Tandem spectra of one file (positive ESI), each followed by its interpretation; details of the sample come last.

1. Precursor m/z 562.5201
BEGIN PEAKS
264.2683(100.00) "C18H34N+"
265.2717(19.35)
282.2801(13.75) "C18H36NO+"
252.2687(11.08) "C17H34N+"
283.2849(3.76)
544.5082(2.75)
266.2755(2.10)
81.0705(1.67)
545.5176(1.20)
253.2702(1.15)
82.0655(1.12)
END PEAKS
Cer 18:1;O2/18:2, C36H67NO3, [M+H]+; ceramide by its class-specific fragments. RT 658 s.

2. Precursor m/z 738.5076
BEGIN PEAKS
597.4881(100.00) "C39H65O4+"
598.4915(46.75)
599.4942(9.95)
121.1012(4.47) "C9H13+"
263.2372(4.31) "C18H31O+"
95.0856(4.01) "C7H11+"
304.2641(3.44)
306.2793(3.39)
135.1170(3.26)
109.1011(3.23)
261.2214(3.23)
81.0702(3.03)
337.2741(2.84)
335.2588(2.80)
107.0859(2.31)
123.1169(2.28)
93.0700(2.24)
133.1011(2.21)
END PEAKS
PE 36:5, C41H72NO8P, [M+H]+; phosphatidylethanolamine by its class-specific fragments. RT 604 s.

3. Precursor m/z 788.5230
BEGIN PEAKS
647.5038(100.00) "C43H67O4+"
184.0736(47.29) "C5H15NO4P+"
648.5070(46.66)
649.5098(11.22)
361.2735(7.26) "C23H37O3+"
131.0847(4.27) "C10H11+"
337.2731(4.19) "C21H37O3+"
354.2792(4.18) "C24H36NO+"
133.1020(4.01) "C10H13+"
263.2373(4.00) "C18H31O+"
95.0862(3.59)
135.1183(3.23)
161.1323(3.23)
185.0777(3.16)
385.2745(2.96)
147.1172(2.94)
123.1172(2.87)
119.0850(2.75)
END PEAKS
Composition C45H75NO8P+; not identified further. Likely class: Glycerophospholipids. RT 614 s.

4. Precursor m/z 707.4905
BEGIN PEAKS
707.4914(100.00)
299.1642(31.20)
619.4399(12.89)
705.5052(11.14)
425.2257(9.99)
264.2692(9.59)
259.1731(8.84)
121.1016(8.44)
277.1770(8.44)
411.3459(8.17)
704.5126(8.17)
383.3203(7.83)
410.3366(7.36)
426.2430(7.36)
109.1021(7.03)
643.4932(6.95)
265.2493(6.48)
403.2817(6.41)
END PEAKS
No annotation. RT 660 s.

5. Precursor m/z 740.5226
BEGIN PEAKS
599.5034(100.00) "C39H67O4+"
600.5064(47.53)
601.5093(10.36)
263.2367(8.29) "C18H31O+"
306.2788(5.64) "C20H36NO+"
337.2747(5.49) "C21H37O3+"
597.4874(4.44)
123.1167(3.26)
95.0857(3.22)
81.0700(2.77)
133.1017(2.28)
598.4918(2.21)
161.1313(2.15)
264.2400(2.05)
109.1013(1.98)
245.2260(1.97)
137.1326(1.90)
319.2638(1.88)
END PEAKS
PE 36:4, C41H74NO8P, [M+H]+; phosphatidylethanolamine by its class-specific fragments. RT 637 s.

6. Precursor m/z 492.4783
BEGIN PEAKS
236.2375(100.00) "C16H30N+"
264.2684(39.72) "C18H34N+"
237.2400(22.72)
187.0359(14.27)
254.2504(13.07)
224.2384(10.64)
265.2722(8.82)
282.2781(7.90)
453.3338(6.24)
256.2637(3.92)
252.2675(2.96)
95.0861(2.23)
82.0634(1.98)
489.3734(1.92)
228.2327(1.90)
255.2511(1.76)
209.0779(1.57)
318.7954(1.55)
END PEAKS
[M+H-H2O]+ of Cer 32:1;O2, C32H63NO3 (rule-based lipid annotation). RT 648 s.

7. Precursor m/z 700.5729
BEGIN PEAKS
264.2688(100.00) "C18H34N+"
265.2721(20.02)
520.5087(13.94) "C34H66NO2+"
282.2793(12.59) "C18H36NO+"
252.2690(10.19) "C17H34N+"
682.5614(7.23) "C40H76NO7+"
184.0732(6.96)
521.5125(5.83)
502.4989(5.82) "C34H64NO+"
683.5641(3.89)
283.2827(2.73)
503.5024(2.55)
253.2718(2.16)
256.2637(2.15)
266.2766(2.12)
504.5135(2.06)
490.4982(1.86)
236.2371(1.54)
END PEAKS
Head-group and chain ions give hexosylceramide: HexCer 18:1;O2/16:0, C40H77NO8, [M+H]+. RT 625 s.

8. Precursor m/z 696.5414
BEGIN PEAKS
262.2532(100.00) "C18H32N+"
263.2566(26.10)
184.0728(24.21) "C9H12O4+•"
516.4778(16.22) "C34H62NO2+"
280.2639(10.88) "C18H34NO+"
514.4601(10.38)
518.4927(8.09) "C34H64NO2+"
638.4524(5.99)
517.4806(5.85)
250.2544(5.85)
696.5438(4.34) "C40H74NO8+ precursor"
245.2253(4.21)
272.2581(4.06) "C16H34NO2+"
504.4748(3.64)
534.4865(3.27)
264.2622(3.17)
233.2269(2.93)
519.4953(2.63)
END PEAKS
Composition C40H74NO8+; not identified further. Likely class: Sphingolipids. RT 596 s.

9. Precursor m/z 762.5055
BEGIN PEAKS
164.0081(100.00) "C2H8NNaO4P+"
621.4859(83.40)
762.5050(77.83) "C41H74NNaO8P+ precursor"
623.5026(72.90)
599.5042(43.51) "C39H67O4+"
120.9662(42.68)
622.4891(37.77)
719.4627(36.84) "C39H69NaO8P+"
624.5045(23.46)
600.5072(20.37)
720.4651(18.62)
439.2221(11.74) "C21H37NaO6P+"
759.5340(8.93)
337.2735(8.72) "C21H37O3+"
721.4665(6.05)
95.0860(5.74) "C7H11+"
263.2365(5.74) "C18H31O+"
219.2088(5.69)
END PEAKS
Likely formula C41H74NO8P ([M+Na]+, ion C41H74NNaO8P+). Likely class: Glycerophospholipids. RT 642 s.

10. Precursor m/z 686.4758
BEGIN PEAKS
184.0732(100.00) "C5H15NO4P+"
545.4557(72.75) "C35H61O4+"
546.4601(23.03)
262.2535(12.49) "C18H32N+"
211.2063(7.51) "C14H27O+"
547.4622(6.04)
185.0774(5.45)
683.4602(4.49)
544.5109(4.44)
264.2711(4.03)
304.2650(3.74)
526.4970(3.51)
510.4868(3.25)
135.1154(3.13)
123.1141(3.11)
124.9997(2.92)
486.4615(2.91)
109.1006(2.88)
END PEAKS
Composition C37H69NO8P+; not identified further. Likely class: Glycerophospholipids. RT 592 s.

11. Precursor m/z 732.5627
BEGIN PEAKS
552.4987(100.00) "C34H66NO4+"
280.2635(40.80) "C18H34NO+"
553.5024(40.31)
570.5082(38.28) "C34H68NO5+"
262.2528(33.69) "C18H32N+"
298.2740(20.90) "C18H36NO2+"
534.4885(19.07) "C34H64NO3+"
571.5114(15.94)
272.2583(10.66) "C16H34NO2+"
281.2662(10.05)
535.4933(8.73)
263.2408(8.03)
554.5072(7.17)
245.2272(5.77) "C18H29+"
314.2697(4.63) "C18H36NO3+"
316.2854(4.53) "C18H38NO3+"
516.4776(3.73)
299.2777(3.52)
END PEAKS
Likely formula C40H77NO10 ([M+H]+, ion C40H78NO10+). RT 577 s.

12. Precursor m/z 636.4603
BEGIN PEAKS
495.4414(100.00) "C31H59O4+"
496.4453(43.09)
183.1739(9.88) "C12H23O+"
633.4315(9.03)
109.1018(8.78) "C8H13+"
95.0851(8.67) "C7H11+"
497.4451(7.45)
313.1788(5.55) "C20H25O3+"
634.4348(5.00)
239.2370(4.82) "C16H31O+"
85.1007(4.49) "C6H13+"
313.2720(4.32)
551.3708(4.06) "C28H56O8P+"
545.3464(3.95)
226.2204(3.78)
123.1169(3.63)
634.4789(3.15)
439.2573(2.94)
END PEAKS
phosphatidylethanolamine; PE 28:0; C33H66NO8P; [M+H]+. Sum composition; the individual chains are not resolved. RT 607 s.

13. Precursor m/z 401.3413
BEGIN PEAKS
401.3411(100.00) "C27H45O2+ precursor"
383.3322(26.05) "C27H43O+"
175.1115(25.22) "C12H15O+"
95.0857(21.04) "C7H11+"
147.1170(14.47) "C11H15+"
159.1158(14.06)
365.3215(13.60) "C27H41+"
285.2448(10.78)
253.1982(9.22)
135.1171(8.19) "C10H15+"
163.1090(8.19)
173.1246(8.14)
145.1031(8.00)
107.0850(7.97) "C8H11+"
133.1019(7.70) "C10H13+"
157.1008(7.41) "C12H13+"
149.0953(7.01) "C10H13O+"
229.1586(6.92) "C16H21O+"
END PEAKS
Composition C27H45O2+; not identified further. Likely class: Steroids and steroid derivatives. RT 569 s.
Candidates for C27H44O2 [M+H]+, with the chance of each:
7-Oxocholesterol, CC(C)CCCC(C)C1CCC2C3C(=O)C=C4CC(O)CCC4(C)C3CCC12C (0.30)
alfacalcidol, C=C1C(=CC=C2CCCC3(C)C2CCC3C(C)CCCC(C)C)CC(O)CC1O (0.20)
cholesta-5,7-dien-3beta,25-diol, CC(CCCC(C)(C)O)C1CCC2C3=CC=C4CC(O)CCC4(C)C3CCC21C (0.05)
none of these (0.45)

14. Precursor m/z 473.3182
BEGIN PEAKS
361.1921(100.00) "C21H30O3P+"
305.1299(58.01) "C17H22O3P+"
249.0668(32.81) "C13H14O3P+"
362.1952(28.71)
417.2558(14.99) "C25H38O3P+"
306.1334(9.75)
418.2588(4.48)
473.3190(4.40) "C29H46O3P+ precursor"
363.1950(3.67)
250.0705(2.84)
307.1357(2.20)
471.3394(2.02)
147.1159(1.51)
173.0404(1.15)
161.1319(1.04)
179.0701(1.03)
END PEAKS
Likely formula C29H45O3P ([M+H]+, ion C29H46O3P+). Likely class: Benzene and substituted derivatives. RT 590 s.
Candidates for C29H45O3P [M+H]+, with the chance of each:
CC(C)(C)c1ccc(OP(C)(=O)Oc2ccc(C(C)(C)C)cc2C(C)(C)C)c(C(C)(C)C)c1 (0.25)
bis(2,4-ditert-butylphenyl) methyl phosphite, COP(Oc1ccc(C(C)(C)C)cc1C(C)(C)C)Oc1ccc(C(C)(C)C)cc1C(C)(C)C (0.14)
Cc1cc(C(C)(C)C)c(OP(O)Oc2ccc(C(C)(C)C)cc2C(C)(C)C)c(C(C)(C)C)c1 (0.11)
none of these (0.50)

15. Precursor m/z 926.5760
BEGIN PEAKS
623.5036(100.00) "C41H67O4+"
387.2903(66.06) "C25H39O3+"
624.5069(45.00)
388.2934(12.79)
625.5115(11.24)
184.0727(10.60) "C5H15NO4P+"
220.0369(8.91) "C7H11NO5P+"
188.0922(7.77) "C8H14NO4+"
842.5332(7.49) "C48H77NO9P+"
528.3078(5.93) "C27H47NO7P+"
304.0794(4.00)
286.0684(3.75)
843.5345(3.53)
364.2605(3.48)
926.5800(3.34) "C49H85NO13P+ precursor"
908.5652(3.25)
750.5407(3.17)
313.2737(3.13)
END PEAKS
Likely formula C49H84NO13P ([M+H]+, ion C49H85NO13P+). RT 617 s.
Candidates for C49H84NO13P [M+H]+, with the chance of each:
CCC=CCC=CCC=CCC=CCC=CCC=CCCC(=O)OC(COC(=O)CCCCCCCCCCCCCCC)COP(=O)(O)OCCNCC1(O)OCC(O)C(O)C1O (0.47)
none of these (0.53)

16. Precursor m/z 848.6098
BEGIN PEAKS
250.2529(100.00) "C17H32N+"
506.4936(57.37) "C33H64NO2+"
184.0729(23.36) "C9H12O4+•"
507.4969(22.03)
251.2559(17.38)
268.2650(15.48)
488.4829(12.54) "C33H62NO+"
830.6006(10.47) "C45H84NO12+"
264.2695(10.33) "C18H34N+"
238.2524(9.06) "C16H32N+"
339.2914(8.35)
831.5984(6.50)
489.4878(4.83)
476.4818(4.53) "C32H62NO+"
236.2373(3.82)
185.0777(3.34)
265.2720(3.20)
256.2639(2.93)
END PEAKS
Likely formula C45H85NO13 ([M+H]+, ion C45H86NO13+). Likely class: Sphingolipids. RT 588 s.

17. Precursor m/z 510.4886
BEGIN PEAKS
236.2375(100.00) "C16H30N+"
264.2689(34.94) "C18H34N+"
237.2408(18.49)
254.2476(13.34) "C16H32NO+"
224.2376(10.28) "C15H30N+"
265.2721(8.18)
282.2798(5.86) "C18H36NO+"
252.2701(5.28)
256.2634(2.94)
255.2523(2.66)
492.4783(2.58)
225.2415(1.90)
283.2743(1.66)
107.0855(1.27)
95.0862(1.05)
238.2443(1.03)
253.2734(1.00)
END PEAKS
Cer 32:1;O2, C32H63NO3, [M+H]+; ceramide by its class-specific fragments. RT 648 s.

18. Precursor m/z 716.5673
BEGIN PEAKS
536.5042(100.00) "C34H66NO3+"
537.5074(39.43)
554.5144(27.00) "C34H68NO4+"
282.2796(21.06) "C18H36NO+"
264.2690(11.02) "C18H34N+"
555.5179(10.70)
272.2590(10.08) "C16H34NO2+"
538.5134(8.86)
518.4926(6.77) "C34H64NO2+"
556.5252(4.17)
283.2828(4.03)
300.2902(3.95)
247.2418(3.78)
121.1011(3.31)
135.1172(2.67)
519.4967(2.33)
273.2631(2.12)
265.2713(2.08)
END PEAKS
Likely formula C40H77NO9 ([M+H]+, ion C40H78NO9+). Likely class: Sphingolipids. RT 604 s.

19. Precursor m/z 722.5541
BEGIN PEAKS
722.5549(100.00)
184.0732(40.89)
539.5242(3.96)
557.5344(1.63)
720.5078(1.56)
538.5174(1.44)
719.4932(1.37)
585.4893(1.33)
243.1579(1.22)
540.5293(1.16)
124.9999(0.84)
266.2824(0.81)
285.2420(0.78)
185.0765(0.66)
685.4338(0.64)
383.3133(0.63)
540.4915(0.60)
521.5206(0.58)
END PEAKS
Unassigned. RT 626 s.

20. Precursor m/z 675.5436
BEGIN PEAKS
184.0733(100.00) "C5H15NO4P+"
673.5016(29.15)
185.0762(6.84)
335.2195(3.56)
124.9992(2.18)
391.2443(1.25)
86.0962(1.12)
672.4943(1.09)
END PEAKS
Fragments are those of a sphingomyelin. Mass fits SM 32:1;O2, C37H75N2O6P, as [M+H]+. RT 611 s.

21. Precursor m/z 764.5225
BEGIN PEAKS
623.5029(100.00) "C41H67O4+"
621.4881(50.49) "C41H65O4+"
624.5079(48.32)
219.2106(32.91) "C16H27+"
622.4913(24.43)
337.2732(17.18) "C21H37O3+"
339.2884(14.67) "C21H39O3+"
93.0701(14.21) "C7H9+"
135.1170(12.00) "C10H15+"
121.1012(11.76) "C9H13+"
625.5117(10.14)
107.0862(8.66) "C8H11+"
361.2737(8.18) "C23H37O3+"
149.1328(7.04) "C11H17+"
335.2606(6.67)
330.2823(6.29)
91.0554(6.05)
95.0859(5.96) "C7H11+"
END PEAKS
Fragments are those of a phosphatidylethanolamine. Mass fits PE 38:6, C43H74NO8P, as [M+H]+. RT 635 s.

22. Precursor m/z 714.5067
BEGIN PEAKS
573.4880(100.00) "C37H65O4+"
574.4918(41.16)
575.4966(10.05)
313.2724(9.44)
714.5038(8.03) "C39H73NO8P+ precursor"
239.2380(6.59) "C16H31O+"
333.2044(5.56)
95.0847(5.53) "C7H11+"
121.1014(4.97) "C9H13+"
711.4806(4.92)
331.1906(4.79) "C20H27O4+"
163.1479(4.47) "C12H19+"
93.0700(4.26) "C7H9+"
304.2635(4.03) "C20H34NO+"
135.1158(3.45)
109.1019(3.23)
335.2549(2.74)
107.0847(2.70)
END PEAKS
PE 34:3, C39H72NO8P, [M+H]+; phosphatidylethanolamine by its class-specific fragments. RT 659 s.

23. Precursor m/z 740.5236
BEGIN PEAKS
599.5038(100.00) "C39H67O4+"
600.5051(42.92)
184.0723(12.41) "C9H12O4+•"
317.2479(12.00) "C21H33O2+"
261.2229(9.89)
601.5121(8.02)
339.2880(7.80)
135.1143(7.28)
121.1008(6.93) "C9H13+"
107.0856(4.77) "C8H11+"
304.2651(4.35)
149.1307(4.20)
95.0856(3.91)
318.2493(3.63)
265.2506(3.34)
161.1327(3.17)
341.1548(2.97)
133.0995(2.77)
END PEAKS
Composition C41H75NO8P+; not identified further. Likely class: Glycerophospholipids. RT 573 s.

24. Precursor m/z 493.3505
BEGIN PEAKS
493.3498(100.00) "C27H50NaO6+ precursor"
243.1582(33.23) "C13H23O4+"
383.3149(29.44) "C23H43O4+"
355.2842(16.53) "C21H39O4+"
265.1410(13.40) "C13H22NaO4+"
405.2976(10.22) "C23H42NaO4+"
384.3192(9.53)
377.2651(9.41) "C21H38NaO4+"
99.0801(6.03) "C6H11O+"
356.2872(4.99)
244.1642(4.63)
211.2054(4.58) "C14H27O+"
406.3035(4.04)
411.3469(3.12) "C25H47O4+"
95.0865(3.07)
271.1895(2.40) "C15H27O4+"
266.1432(1.86)
127.1126(1.85) "C8H15O+"
END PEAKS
Tentative composition C27H50NaO6+. RT 625 s.

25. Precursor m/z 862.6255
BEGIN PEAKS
264.2690(100.00) "C18H34N+"
520.5087(68.41) "C34H66NO2+"
521.5123(30.37)
265.2721(18.31)
844.6137(14.87) "C46H86NO12+"
502.4984(13.27) "C34H64NO+"
282.2797(11.41) "C18H36NO+"
845.6189(8.33)
252.2689(8.00) "C17H34N+"
503.5029(5.96)
522.5170(4.75)
184.0727(4.54)
490.4982(4.01) "C33H64NO+"
283.2830(3.17)
504.5126(3.00) "C34H66NO+"
266.2750(2.26)
682.5620(2.26) "C40H76NO7+"
256.2625(2.15) "C16H34NO+"
END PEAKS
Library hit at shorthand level: Hex2Cer 18:1;O2/16:0 | C46H87NO13 | [M+H]+. Class: dihexosylceramide. RT 601 s.

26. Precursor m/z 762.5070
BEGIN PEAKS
621.4877(100.00) "C41H65O4+"
622.4909(47.63)
619.4691(21.91) "C34H68O7P+"
164.0084(20.37)
760.4874(13.00)
601.5191(10.57) "C39H69O4+"
623.4934(10.19)
597.4880(8.70) "C39H65O4+"
620.4739(7.32)
184.0730(6.52) "C5H15NO4P+"
717.4442(6.52)
120.9657(6.48)
135.1164(5.10) "C10H15+"
237.2214(4.95) "C16H29O+"
602.5224(4.61)
121.1016(4.36) "C9H13+"
354.2802(4.04) "C24H36NO+"
93.0703(4.00)
END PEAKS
Composition C43H73NO8P+; not identified further. Likely class: Glycerophospholipids. RT 606 s.

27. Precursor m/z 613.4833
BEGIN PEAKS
613.4824(100.00) "C39H65O5+ precursor"
335.2583(52.98) "C21H35O3+"
261.2208(24.34) "C18H29O+"
135.1163(21.85) "C10H15+"
595.4716(21.70) "C39H63O4+"
121.1014(19.06) "C9H13+"
95.0853(19.02) "C7H11+"
147.1164(18.44) "C11H15+"
133.1008(18.23) "C10H13+"
259.2066(16.97) "C18H27O+"
109.1010(16.09) "C8H13+"
173.1323(15.64) "C13H17+"
337.2729(15.44) "C21H37O3+"
145.1010(14.98) "C11H13+"
149.1322(14.03) "C11H17+"
159.1166(13.83) "C12H15+"
81.0704(13.44) "C6H9+"
131.0857(12.57) "C10H11+"
END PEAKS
Likely formula C39H64O5 ([M+H]+, ion C39H65O5+). Likely class: Glycerolipids. RT 577 s.

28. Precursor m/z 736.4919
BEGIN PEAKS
595.4727(100.00) "C39H63O4+"
596.4759(41.58)
184.0735(19.60) "C5H15NO4P+"
597.4807(10.03)
593.4553(8.88)
135.1163(6.48) "C10H15+"
337.2760(5.77)
109.1020(5.49) "C8H13+"
107.0862(5.29) "C8H11+"
95.0869(5.17)
553.5078(5.11)
263.2357(4.94)
119.0865(4.82) "C9H11+"
147.1176(4.78) "C11H15+"
306.2792(4.64) "C20H36NO+"
121.1001(4.03)
594.4599(3.90)
133.0999(3.69)
END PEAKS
Composition C41H71NO8P+; not identified further. Likely class: Glycerophospholipids. RT 584 s.

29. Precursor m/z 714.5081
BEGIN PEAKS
573.4873(100.00) "C37H65O4+"
574.4903(45.61)
184.0735(41.77) "C5H15NO4P+"
575.4934(13.32)
597.4130(8.86)
317.2461(7.79)
313.2754(7.46)
654.4391(6.77)
262.2526(6.70) "C18H32N+"
239.2401(5.99)
121.1025(5.37)
304.2598(5.33)
598.4133(5.22)
261.2304(4.75)
149.1317(4.23) "C11H17+"
135.1184(4.16)
282.2828(4.16)
93.0696(4.05) "C7H9+"
END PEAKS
Composition C39H73NO8P+; not identified further. Likely class: Glycerophospholipids. RT 568 s.

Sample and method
Source given for the study: food metagenome
Acquired on: maXis
Study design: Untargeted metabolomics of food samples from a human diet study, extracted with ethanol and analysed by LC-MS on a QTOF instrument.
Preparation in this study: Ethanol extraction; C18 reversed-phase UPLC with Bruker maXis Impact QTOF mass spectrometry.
Method: C18 RP-UPLC, Bruker maXis Impact QTOF
Material: food
Extract: ethanol
Study: ONR - Human Diet - QTOF
MassIVE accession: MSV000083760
